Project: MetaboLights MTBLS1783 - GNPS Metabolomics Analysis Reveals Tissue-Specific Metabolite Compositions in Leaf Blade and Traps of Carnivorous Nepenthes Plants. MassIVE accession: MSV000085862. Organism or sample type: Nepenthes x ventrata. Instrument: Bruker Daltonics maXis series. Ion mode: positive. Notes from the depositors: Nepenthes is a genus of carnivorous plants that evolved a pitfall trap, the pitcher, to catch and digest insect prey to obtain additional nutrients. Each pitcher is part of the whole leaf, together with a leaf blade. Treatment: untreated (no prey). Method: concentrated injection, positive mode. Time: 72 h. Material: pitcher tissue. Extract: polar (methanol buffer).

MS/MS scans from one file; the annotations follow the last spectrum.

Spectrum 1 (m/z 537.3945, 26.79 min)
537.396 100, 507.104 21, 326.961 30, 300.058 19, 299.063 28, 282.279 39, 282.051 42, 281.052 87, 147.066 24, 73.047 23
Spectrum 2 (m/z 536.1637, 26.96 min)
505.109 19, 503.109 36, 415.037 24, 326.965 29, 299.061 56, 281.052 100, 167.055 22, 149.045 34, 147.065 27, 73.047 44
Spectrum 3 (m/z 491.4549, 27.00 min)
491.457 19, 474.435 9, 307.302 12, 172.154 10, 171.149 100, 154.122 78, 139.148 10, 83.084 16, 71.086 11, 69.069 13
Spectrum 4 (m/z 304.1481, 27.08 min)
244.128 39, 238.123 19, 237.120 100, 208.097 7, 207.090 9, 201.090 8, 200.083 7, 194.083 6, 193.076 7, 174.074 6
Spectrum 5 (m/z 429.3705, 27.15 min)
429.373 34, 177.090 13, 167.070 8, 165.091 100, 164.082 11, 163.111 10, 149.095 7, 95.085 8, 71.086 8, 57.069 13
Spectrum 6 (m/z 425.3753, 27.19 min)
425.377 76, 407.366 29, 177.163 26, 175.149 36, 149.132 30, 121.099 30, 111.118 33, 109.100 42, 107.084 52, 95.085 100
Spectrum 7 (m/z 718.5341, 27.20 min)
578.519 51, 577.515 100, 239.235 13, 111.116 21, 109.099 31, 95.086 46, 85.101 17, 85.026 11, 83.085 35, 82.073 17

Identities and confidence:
1 (537.3945): No annotation.
2 (536.1637): No confident match or formula.
3 (491.4549): Level 4: C31H59N2O2+.
4 (304.1481): Not annotated.
5 (429.3705): Composition C29H49O2+; not identified further. Class: Prenol lipids.
Ranked candidates for C29H48O2 [M+H]+: Cc1c(C)c2c(c(C)c1O)CCC(C)(C=CCC(C)CCCC(C)CCCC(C)C)O2 (26%); not listed (74%)
6 (425.3753): Assigned ions: 407.366 C30H47+, 175.149 C13H19+, 149.132 C11H17+, 111.118 C8H15+, 109.100 C8H13+, 95.085 C7H11+. Composition C30H49O+; not identified further. (p = 0.99)
7 (718.5341): phosphatidylethanolamine; PE 34:1; C39H76NO8P; [M+H]+.
